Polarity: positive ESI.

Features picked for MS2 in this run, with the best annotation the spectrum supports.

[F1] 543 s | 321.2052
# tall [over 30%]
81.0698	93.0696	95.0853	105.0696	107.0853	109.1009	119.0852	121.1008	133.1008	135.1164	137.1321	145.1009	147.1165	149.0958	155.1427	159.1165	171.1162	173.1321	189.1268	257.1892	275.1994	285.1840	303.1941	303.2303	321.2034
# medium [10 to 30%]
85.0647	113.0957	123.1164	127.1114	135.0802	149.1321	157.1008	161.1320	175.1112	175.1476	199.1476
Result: Main product ions: 303.1941 C19H27O3+, 275.1994 C18H27O2+. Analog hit: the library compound | CC1CCC2(CO)C(C(=O)O)=CCCC2C1(C)CCC(CO)CCO | [M+H-2H2O]+ | delta +1.9793 | +O -CH2. That gives C19H29O4+. The scaffold is a hypothesis.

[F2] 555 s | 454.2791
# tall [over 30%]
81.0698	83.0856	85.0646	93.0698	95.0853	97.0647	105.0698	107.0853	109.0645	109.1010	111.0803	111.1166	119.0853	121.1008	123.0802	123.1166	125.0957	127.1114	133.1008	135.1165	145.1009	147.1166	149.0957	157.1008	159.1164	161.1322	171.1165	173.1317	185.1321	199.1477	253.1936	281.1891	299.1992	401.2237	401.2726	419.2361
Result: Assigned ions: 147.1166 C11H15+, 127.1114 C8H15O+, 119.0853 C9H11+, 109.1010 C8H13+, 107.0853 C8H11+, 95.0853 C7H11+. Ion C24H40NO7+, likely [M+NH4]+ of C24H36O7; structure open.

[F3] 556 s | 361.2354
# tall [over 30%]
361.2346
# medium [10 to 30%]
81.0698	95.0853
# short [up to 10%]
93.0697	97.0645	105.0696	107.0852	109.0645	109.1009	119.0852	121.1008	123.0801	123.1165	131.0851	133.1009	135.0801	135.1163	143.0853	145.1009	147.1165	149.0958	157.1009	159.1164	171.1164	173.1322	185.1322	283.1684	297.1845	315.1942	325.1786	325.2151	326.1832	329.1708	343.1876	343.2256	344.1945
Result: Formula only (level 4): ion C22H33O4+; adduct uncertain.

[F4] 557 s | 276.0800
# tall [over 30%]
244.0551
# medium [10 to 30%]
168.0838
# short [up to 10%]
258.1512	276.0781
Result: Unknown.

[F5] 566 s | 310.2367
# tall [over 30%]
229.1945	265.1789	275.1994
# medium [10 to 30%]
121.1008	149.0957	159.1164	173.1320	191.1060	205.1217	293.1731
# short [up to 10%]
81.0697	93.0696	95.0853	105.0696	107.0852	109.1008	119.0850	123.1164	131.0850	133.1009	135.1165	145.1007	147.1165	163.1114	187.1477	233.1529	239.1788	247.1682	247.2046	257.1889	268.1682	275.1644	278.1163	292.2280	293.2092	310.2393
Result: Fragment formulas: 275.1994 C18H27O2+, 265.1789 C16H25O3+, 233.1529 C15H21O2+, 229.1945 C17H25+, 149.0957 C10H13O+, 95.0853 C7H11+. Ion C18H32NO3+, likely [M+NH4]+ of C18H28O3; structure open.

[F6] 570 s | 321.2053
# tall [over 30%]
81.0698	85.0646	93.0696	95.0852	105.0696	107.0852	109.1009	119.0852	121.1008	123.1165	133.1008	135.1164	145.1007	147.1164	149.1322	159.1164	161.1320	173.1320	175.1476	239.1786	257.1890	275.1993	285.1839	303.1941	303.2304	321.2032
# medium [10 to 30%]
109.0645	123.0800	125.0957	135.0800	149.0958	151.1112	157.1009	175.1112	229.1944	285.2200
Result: Fragments: 303.1941 C19H27O3+, 257.1890 C18H25O+, 95.0852 C7H11+. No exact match. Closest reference: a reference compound, CC1CCC2(CO)C(C(=O)O)=CCCC2C1(C)CCC(CO)CCO ([M+H-2H2O]+ 319.2268), shifted by +1.9793 (+O -CH2). That gives C19H29O4+. Treat the relationship as a lead only.

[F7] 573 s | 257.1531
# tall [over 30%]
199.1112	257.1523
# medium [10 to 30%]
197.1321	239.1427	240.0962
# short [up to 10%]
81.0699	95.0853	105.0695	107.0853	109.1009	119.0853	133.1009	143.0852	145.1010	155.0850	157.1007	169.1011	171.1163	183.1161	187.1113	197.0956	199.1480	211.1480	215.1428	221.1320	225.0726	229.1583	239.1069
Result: Fragments: 239.1427 C17H19O+, 199.1112 C14H15O+. Ion formula C17H21O2+; adduct and structure open.

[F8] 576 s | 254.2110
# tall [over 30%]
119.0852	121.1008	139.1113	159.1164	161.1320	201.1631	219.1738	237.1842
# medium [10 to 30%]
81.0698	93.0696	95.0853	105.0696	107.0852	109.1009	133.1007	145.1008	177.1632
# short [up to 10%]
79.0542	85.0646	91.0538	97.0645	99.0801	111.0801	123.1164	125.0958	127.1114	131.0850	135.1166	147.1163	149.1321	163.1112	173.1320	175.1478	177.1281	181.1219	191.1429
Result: Fragments: 201.1631 C15H21+, 161.1320 C12H17+. Ion formula C15H28NO2+; adduct and structure open.
